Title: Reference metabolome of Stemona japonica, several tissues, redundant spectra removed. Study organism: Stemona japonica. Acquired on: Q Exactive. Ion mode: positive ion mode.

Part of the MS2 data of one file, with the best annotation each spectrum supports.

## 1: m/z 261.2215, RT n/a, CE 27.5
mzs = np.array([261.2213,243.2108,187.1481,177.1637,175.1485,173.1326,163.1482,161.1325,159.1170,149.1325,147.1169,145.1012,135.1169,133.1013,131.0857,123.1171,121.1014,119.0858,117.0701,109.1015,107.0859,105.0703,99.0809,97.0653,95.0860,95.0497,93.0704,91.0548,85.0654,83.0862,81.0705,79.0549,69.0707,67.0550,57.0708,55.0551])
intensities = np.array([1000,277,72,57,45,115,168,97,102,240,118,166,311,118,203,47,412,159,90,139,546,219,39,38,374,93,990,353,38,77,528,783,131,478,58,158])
label = ["C18H29O+ precursor","C18H27+ (loss of H2O)","C14H19+ (loss of C4H10O)","C13H21+ (loss of C5H8O)","C13H19+ (loss of C5H10O)","C13H17+ (loss of C5H12O)","C12H19+ (loss of C6H10O)","C12H17+","C12H15+","C11H17+","C11H15+","C11H13+","C10H15+","C10H13+","C10H11+","C9H15+","C9H13+","C9H11+","C9H9+","C8H13+","C8H11+","C8H9+","","","C7H11+","C6H7O+","C7H9+","C7H7+","","C6H11+","C6H9+","C6H7+","C5H9+","C5H7+","C4H9+","C4H7+"]
Interpretation: Composition C18H29O+; not identified further.

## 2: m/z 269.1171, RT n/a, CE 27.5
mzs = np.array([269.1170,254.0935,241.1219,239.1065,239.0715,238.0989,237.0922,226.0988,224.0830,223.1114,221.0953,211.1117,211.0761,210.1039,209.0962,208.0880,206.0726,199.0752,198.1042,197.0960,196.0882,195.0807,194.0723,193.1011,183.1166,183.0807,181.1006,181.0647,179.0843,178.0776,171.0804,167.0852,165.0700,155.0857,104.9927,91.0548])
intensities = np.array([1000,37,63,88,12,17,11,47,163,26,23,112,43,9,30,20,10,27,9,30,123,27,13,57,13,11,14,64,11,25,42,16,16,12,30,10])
label = ["C17H17O3+ precursor","C16H14O3+•","C16H17O2+ (loss of CO)","C16H15O2+ (loss of CH2O)","","C16H14O2+•","","C15H14O2+•","C15H12O2+•","C16H15O+ (loss of CH2O2)","C16H13O+ (loss of CH4O2)","C15H15O+ (loss of C2H2O2)","C14H11O2+ (loss of C3H6O)","","C15H13O+ (loss of C2H4O2)","C15H12O+•","","C13H11O2+ (loss of C4H6O)","","C14H13O+ (loss of C3H4O2)","C14H12O+•","C14H11O+ (loss of C3H6O2)","","C15H13+ (loss of C2H4O3)","C14H15+ (loss of C3H2O3)","C13H11O+ (loss of C4H6O2)","C14H13+ (loss of C3H4O3)","C13H9O+ (loss of C4H8O2)","","C14H10+•","C12H11O+ (loss of C5H6O2)","C13H11+","C13H9+","C12H11+","","C7H7+"]
Interpretation: Composition C17H17O3+; not identified further.

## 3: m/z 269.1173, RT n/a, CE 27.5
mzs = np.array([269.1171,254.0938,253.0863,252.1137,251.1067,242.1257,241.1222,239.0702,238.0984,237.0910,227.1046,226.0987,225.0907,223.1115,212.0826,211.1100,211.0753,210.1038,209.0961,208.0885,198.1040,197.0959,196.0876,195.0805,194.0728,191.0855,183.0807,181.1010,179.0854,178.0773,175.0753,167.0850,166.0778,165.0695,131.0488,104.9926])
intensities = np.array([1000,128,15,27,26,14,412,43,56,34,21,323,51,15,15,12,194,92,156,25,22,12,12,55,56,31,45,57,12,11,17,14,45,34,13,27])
label = ["C17H17O3+ precursor","C16H14O3+•","","","C17H15O2+ (loss of H2O)","","C16H17O2+ (loss of CO)","C15H11O3+ (loss of C2H6)","C16H14O2+•","C16H13O2+ (loss of CH4O)","","C15H14O2+•","C15H13O2+ (loss of C2H4O)","","","","C14H11O2+ (loss of C3H6O)","C15H14O+•","C15H13O+ (loss of C2H4O2)","","","","","C14H11O+ (loss of C3H6O2)","C14H10O+•","C15H11+ (loss of C2H6O3)","C13H11O+ (loss of C4H6O2)","C14H13+ (loss of C3H4O3)","","","C11H11O2+ (loss of C6H6O)","","C13H10+•","C13H9+","",""]
Interpretation: Composition C17H17O3+; not identified further.

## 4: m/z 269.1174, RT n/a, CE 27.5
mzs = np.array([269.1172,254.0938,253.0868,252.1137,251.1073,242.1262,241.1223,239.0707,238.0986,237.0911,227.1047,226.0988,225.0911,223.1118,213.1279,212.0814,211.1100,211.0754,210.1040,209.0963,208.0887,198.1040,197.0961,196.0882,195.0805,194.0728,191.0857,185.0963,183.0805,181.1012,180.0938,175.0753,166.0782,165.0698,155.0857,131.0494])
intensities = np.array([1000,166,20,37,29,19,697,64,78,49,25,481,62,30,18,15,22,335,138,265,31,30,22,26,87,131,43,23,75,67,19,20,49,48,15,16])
label = ["C17H17O3+ precursor","C16H14O3+•","","","C17H15O2+ (loss of H2O)","","C16H17O2+ (loss of CO)","C15H11O3+ (loss of C2H6)","C16H14O2+•","C16H13O2+ (loss of CH4O)","","C15H14O2+•","C15H13O2+ (loss of C2H4O)","C16H15O+ (loss of CH2O2)","","","","C14H11O2+ (loss of C3H6O)","C15H14O+•","C15H13O+ (loss of C2H4O2)","","","","","C14H11O+ (loss of C3H6O2)","C14H10O+•","C15H11+ (loss of C2H6O3)","","C13H11O+ (loss of C4H6O2)","C14H13+ (loss of C3H4O3)","","","","C13H9+","",""]
Interpretation: Composition C17H17O3+; not identified further.

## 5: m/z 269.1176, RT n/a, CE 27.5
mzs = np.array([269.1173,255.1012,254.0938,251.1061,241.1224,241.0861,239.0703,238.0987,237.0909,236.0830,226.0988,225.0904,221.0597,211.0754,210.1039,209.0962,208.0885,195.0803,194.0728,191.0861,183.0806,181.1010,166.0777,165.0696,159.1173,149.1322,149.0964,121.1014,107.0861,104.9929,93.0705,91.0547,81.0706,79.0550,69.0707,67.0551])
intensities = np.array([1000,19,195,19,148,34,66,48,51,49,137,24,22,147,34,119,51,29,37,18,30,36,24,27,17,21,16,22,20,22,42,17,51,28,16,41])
label = ["C17H17O3+ precursor","C16H15O3+ (loss of CH2)","C16H14O3+•","C17H15O2+ (loss of H2O)","C16H17O2+ (loss of CO)","C15H13O3+ (loss of C2H4)","C15H11O3+ (loss of C2H6)","C16H14O2+•","C16H13O2+ (loss of CH4O)","C16H12O2+•","C15H14O2+•","C15H13O2+ (loss of C2H4O)","C15H9O2+ (loss of C2H8O)","C14H11O2+ (loss of C3H6O)","C15H14O+•","C15H13O+ (loss of C2H4O2)","C15H12O+•","C14H11O+ (loss of C3H6O2)","C14H10O+•","C15H11+ (loss of C2H6O3)","C13H11O+ (loss of C4H6O2)","C14H13+ (loss of C3H4O3)","C13H10+•","C13H9+","","","C10H13O+","C9H13+","C8H11+","","C7H9+","C7H7+","C6H9+","C6H7+","C5H9+","C5H7+"]
Interpretation: Composition C17H17O3+; not identified further.

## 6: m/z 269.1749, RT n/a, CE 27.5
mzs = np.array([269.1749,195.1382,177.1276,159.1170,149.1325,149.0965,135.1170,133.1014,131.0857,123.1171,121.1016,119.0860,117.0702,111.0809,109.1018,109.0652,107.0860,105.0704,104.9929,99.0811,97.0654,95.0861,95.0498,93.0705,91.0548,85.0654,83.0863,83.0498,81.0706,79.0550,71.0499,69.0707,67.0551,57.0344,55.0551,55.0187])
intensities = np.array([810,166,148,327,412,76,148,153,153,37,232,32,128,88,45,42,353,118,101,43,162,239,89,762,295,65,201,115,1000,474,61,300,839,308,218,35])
label = ["C15H25O4+ precursor","C12H19O2+ (loss of C3H6O2)","C12H17O+ (loss of C3H8O3)","C12H15+","C11H17+","C10H13O+","C10H15+","C10H13+","C10H11+","","C9H13+","","C9H9+","C7H11O+","C8H13+","C7H9O+","C8H11+","C8H9+","","C6H11O+","C6H9O+","C7H11+","C6H7O+","C7H9+","C7H7+","C5H9O+","C6H11+","C5H7O+","C6H9+","C6H7+","C4H7O+","C5H9+","C5H7+","C3H5O+","C4H7+",""]
Interpretation: Composition C15H25O4+; not identified further.

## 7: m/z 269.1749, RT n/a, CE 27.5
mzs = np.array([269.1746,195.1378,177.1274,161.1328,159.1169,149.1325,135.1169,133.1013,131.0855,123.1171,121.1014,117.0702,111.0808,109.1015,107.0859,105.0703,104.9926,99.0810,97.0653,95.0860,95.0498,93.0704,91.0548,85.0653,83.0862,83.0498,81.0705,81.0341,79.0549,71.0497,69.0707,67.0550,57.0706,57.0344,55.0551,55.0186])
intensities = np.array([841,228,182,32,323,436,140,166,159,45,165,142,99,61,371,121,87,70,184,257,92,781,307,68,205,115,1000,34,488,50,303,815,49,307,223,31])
label = ["C15H25O4+ precursor","C12H19O2+ (loss of C3H6O2)","C12H17O+ (loss of C3H8O3)","","C12H15+","C11H17+","C10H15+","C10H13+","C10H11+","C9H15+","C9H13+","C9H9+","C7H11O+","C8H13+","C8H11+","C8H9+","","C6H11O+","C6H9O+","C7H11+","C6H7O+","C7H9+","C7H7+","C5H9O+","C6H11+","C5H7O+","C6H9+","","C6H7+","C4H7O+","C5H9+","C5H7+","C4H9+","C3H5O+","C4H7+",""]
Interpretation: Composition C15H25O4+; not identified further.

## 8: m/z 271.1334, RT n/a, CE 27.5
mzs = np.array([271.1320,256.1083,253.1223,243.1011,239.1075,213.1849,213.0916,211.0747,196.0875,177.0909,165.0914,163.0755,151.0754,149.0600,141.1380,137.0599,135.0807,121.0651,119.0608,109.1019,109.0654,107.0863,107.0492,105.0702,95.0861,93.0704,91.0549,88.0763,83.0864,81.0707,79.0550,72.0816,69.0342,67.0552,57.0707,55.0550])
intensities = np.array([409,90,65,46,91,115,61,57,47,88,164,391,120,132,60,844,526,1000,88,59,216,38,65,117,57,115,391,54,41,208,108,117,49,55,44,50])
label = ["C17H19O3+ precursor","","C17H17O2+ (loss of H2O)","C15H15O3+ (loss of C2H4)","C16H15O2+ (loss of CH4O)","","C14H13O2+ (loss of C3H6O)","C14H11O2+ (loss of C3H8O)","","C11H13O2+ (loss of C6H6O)","C10H13O2+","C10H11O2+","C9H11O2+","C9H9O2+","","C8H9O2+","C9H11O+","C8H9O+","","C8H13+","C7H9O+","","C7H7O+","C8H9+","C7H11+","C7H9+","C7H7+","","C6H11+","C6H9+","C6H7+","","C4H5O+","C5H7+","C4H9+","C4H7+"]
Interpretation: Composition C17H19O3+; not identified further.

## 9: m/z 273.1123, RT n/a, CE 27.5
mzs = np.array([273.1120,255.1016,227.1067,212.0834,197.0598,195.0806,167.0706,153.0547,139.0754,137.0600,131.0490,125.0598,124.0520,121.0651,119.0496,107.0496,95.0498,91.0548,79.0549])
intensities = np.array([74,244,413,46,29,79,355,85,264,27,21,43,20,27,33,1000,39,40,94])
label = ["C16H17O4+ precursor","C16H15O3+ (loss of H2O)","C15H15O2+ (loss of CH2O2)","","","C14H11O+ (loss of C2H6O3)","C9H11O3+","C8H9O3+","C8H11O2+","","","C7H9O2+","","","","C7H7O+","","C7H7+","C6H7+"]
Interpretation: Composition C16H17O4+; not identified further.

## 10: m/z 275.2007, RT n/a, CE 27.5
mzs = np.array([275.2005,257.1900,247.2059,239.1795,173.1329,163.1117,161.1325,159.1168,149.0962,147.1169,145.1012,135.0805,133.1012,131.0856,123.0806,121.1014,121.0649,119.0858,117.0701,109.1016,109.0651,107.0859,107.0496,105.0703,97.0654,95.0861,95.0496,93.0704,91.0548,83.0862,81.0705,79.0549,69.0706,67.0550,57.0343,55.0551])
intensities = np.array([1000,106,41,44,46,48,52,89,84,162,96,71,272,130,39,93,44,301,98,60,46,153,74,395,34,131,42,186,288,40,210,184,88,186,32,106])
label = ["C18H27O2+ precursor","C18H25O+ (loss of H2O)","C17H27O+ (loss of CO)","C18H23+ (loss of 2 H2O)","C13H17+","C11H15O+","C12H17+","C12H15+","C10H13O+","C11H15+","C11H13+","C9H11O+","C10H13+","C10H11+","C8H11O+","C9H13+","C8H9O+","C9H11+","C9H9+","C8H13+","C7H9O+","C8H11+","C7H7O+","C8H9+","C6H9O+","C7H11+","C6H7O+","C7H9+","C7H7+","C6H11+","C6H9+","C6H7+","C5H9+","C5H7+","C3H5O+","C4H7+"]
Interpretation: Composition C18H27O2+; not identified further. Class: Fatty Acyls.

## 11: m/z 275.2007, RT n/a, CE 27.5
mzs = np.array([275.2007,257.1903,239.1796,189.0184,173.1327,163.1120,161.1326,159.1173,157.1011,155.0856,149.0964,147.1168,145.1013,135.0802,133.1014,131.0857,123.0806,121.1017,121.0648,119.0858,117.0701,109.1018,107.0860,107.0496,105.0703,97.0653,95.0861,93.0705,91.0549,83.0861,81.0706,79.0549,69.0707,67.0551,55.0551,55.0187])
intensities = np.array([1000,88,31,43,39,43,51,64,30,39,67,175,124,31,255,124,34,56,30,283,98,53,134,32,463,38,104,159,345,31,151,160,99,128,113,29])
label = ["C18H27O2+ precursor","C18H25O+ (loss of H2O)","C18H23+ (loss of 2 H2O)","","C13H17+","C11H15O+","C12H17+","C12H15+","C12H13+","","C10H13O+","C11H15+","C11H13+","C9H11O+","C10H13+","C10H11+","C8H11O+","C9H13+","C8H9O+","C9H11+","C9H9+","C8H13+","C8H11+","C7H7O+","C8H9+","C6H9O+","C7H11+","C7H9+","C7H7+","C6H11+","C6H9+","C6H7+","C5H9+","C5H7+","C4H7+","C3H3O+"]
Interpretation: Composition C18H27O2+; not identified further. Class: Fatty Acyls.

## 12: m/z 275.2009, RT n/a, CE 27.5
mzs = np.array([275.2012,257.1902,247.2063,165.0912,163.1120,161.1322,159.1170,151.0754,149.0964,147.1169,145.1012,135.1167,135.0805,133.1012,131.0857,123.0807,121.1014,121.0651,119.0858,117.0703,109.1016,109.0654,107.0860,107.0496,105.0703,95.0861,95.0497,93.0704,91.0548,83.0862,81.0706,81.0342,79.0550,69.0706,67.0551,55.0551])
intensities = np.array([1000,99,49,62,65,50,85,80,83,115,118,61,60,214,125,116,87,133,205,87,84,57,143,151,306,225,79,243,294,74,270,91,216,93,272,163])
label = ["C18H27O2+ precursor","C18H25O+ (loss of H2O)","C17H27O+ (loss of CO)","C10H13O2+","C11H15O+","C12H17+","C12H15+","C9H11O2+","C10H13O+","C11H15+","C11H13+","C10H15+","C9H11O+","C10H13+","C10H11+","C8H11O+","C9H13+","C8H9O+","C9H11+","C9H9+","C8H13+","C7H9O+","C8H11+","C7H7O+","C8H9+","C7H11+","C6H7O+","C7H9+","C7H7+","C6H11+","C6H9+","C5H5O+","C6H7+","C5H9+","C5H7+","C4H7+"]
Interpretation: Composition C18H27O2+; not identified further. Class: Fatty Acyls.

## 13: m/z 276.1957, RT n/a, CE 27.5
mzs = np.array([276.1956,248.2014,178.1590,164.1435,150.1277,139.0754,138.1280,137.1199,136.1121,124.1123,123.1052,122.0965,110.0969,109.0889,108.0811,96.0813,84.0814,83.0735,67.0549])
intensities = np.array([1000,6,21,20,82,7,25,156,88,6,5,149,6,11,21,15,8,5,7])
label = ["C17H26NO2+ precursor","","C12H20N+ (loss of C5H6O2)","C11H18N+","C10H16N+","C8H11O2+","C9H16N+","","C9H14N+","","","C8H12N+","","","C7H10N+","C6H10N+","C5H10N+","","C5H7+"]
Interpretation: Composition C17H26NO2+; not identified further.
Possible structures for C17H25NO2 [M+H]+ (probability): CC1=CC(CC(C)C2C=CCCN3CCCC23)OC1=O: 0.34 | other: 0.66

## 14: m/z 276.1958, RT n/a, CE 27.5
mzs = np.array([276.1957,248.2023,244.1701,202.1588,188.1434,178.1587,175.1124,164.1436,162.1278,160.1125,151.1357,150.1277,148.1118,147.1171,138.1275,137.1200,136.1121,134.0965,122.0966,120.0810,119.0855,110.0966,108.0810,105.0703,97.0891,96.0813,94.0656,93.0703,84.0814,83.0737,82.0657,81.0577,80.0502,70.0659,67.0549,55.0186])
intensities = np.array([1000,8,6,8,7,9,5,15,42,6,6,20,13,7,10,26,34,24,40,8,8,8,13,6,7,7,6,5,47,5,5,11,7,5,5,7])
label = ["C17H26NO2+ precursor","","C16H22NO+ (loss of CH4O)","C14H20N+ (loss of C3H6O2)","C13H18N+ (loss of C4H8O2)","C12H20N+ (loss of C5H6O2)","C12H15O+","C11H18N+","C11H16N+","C11H14N+","","C10H16N+","C10H14N+","C11H15+","C9H16N+","","C9H14N+","C9H12N+","C8H12N+","C8H10N+","C9H11+","C7H12N+","C7H10N+","C8H9+","","C6H10N+","C6H8N+","C7H9+","C5H10N+","","C5H8N+","","C5H6N+","C4H8N+","C5H7+","C3H3O+"]
Interpretation: Composition C17H26NO2+; not identified further.
Possible structures for C17H25NO2 [M+H]+ (probability): CC1=CC(CC(C)C2C=CCCN3CCCC23)OC1=O: 0.48 | other: 0.52

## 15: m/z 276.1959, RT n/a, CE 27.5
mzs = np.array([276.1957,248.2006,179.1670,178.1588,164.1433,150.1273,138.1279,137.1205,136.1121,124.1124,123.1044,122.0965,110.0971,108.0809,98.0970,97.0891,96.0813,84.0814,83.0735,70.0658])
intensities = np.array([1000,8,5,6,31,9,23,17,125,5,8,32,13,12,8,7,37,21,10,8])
label = ["C17H26NO2+ precursor","C16H26NO+ (loss of CO)","","C12H20N+ (loss of C5H6O2)","C11H18N+","C10H16N+","C9H16N+","","C9H14N+","C8H14N+","","C8H12N+","C7H12N+","C7H10N+","C6H12N+","","C6H10N+","C5H10N+","","C4H8N+"]
Interpretation: Composition C17H26NO2+; not identified further.
Possible structures for C17H25NO2 [M+H]+ (probability): CC1=CC(CC(C)C2C=CCCN3CCCC23)OC1=O: 0.34 | other: 0.66

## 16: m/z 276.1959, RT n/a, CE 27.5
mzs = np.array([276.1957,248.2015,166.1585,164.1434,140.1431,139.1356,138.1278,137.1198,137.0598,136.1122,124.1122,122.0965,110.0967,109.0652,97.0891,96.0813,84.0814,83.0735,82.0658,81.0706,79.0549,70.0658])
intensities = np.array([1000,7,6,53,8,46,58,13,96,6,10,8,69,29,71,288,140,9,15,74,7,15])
label = ["C17H26NO2+ precursor","","","C11H18N+","","","C9H16N+","","C8H9O2+","","","","C7H12N+","C7H9O+","","C6H10N+","C5H10N+","","C5H8N+","C6H9+","","C4H8N+"]
Interpretation: Composition C17H26NO2+; not identified further.

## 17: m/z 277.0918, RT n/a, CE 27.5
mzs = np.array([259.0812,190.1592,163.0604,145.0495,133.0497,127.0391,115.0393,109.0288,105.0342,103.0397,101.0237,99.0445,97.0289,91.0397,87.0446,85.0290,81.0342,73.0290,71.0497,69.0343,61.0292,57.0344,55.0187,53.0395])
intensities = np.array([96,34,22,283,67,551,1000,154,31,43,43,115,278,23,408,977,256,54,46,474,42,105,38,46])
label = ["C11H15O7+ (loss of H2O)","","","C6H9O4+","C5H9O4+","C6H7O3+","C5H7O3+","C6H5O2+","","C4H7O3+","C4H5O3+","C5H7O2+","C5H5O2+","","C4H7O2+","C4H5O2+","C5H5O+","C3H5O2+","C4H7O+","C4H5O+","C2H5O2+","C3H5O+","","C4H5+"]
Interpretation: Composition C11H17O8+; not identified further.

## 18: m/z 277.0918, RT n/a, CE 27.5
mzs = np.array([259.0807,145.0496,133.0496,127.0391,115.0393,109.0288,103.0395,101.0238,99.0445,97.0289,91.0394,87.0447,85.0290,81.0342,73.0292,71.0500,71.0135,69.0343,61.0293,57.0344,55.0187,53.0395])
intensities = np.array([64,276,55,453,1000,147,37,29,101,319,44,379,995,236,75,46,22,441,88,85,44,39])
label = ["C11H15O7+ (loss of H2O)","C6H9O4+","C5H9O4+","C6H7O3+","C5H7O3+","C6H5O2+","","","C5H7O2+","C5H5O2+","C3H7O3+","C4H7O2+","C4H5O2+","C5H5O+","C3H5O2+","C4H7O+","","C4H5O+","C2H5O2+","C3H5O+","C3H3O+",""]
Interpretation: Composition C11H17O8+; not identified further.
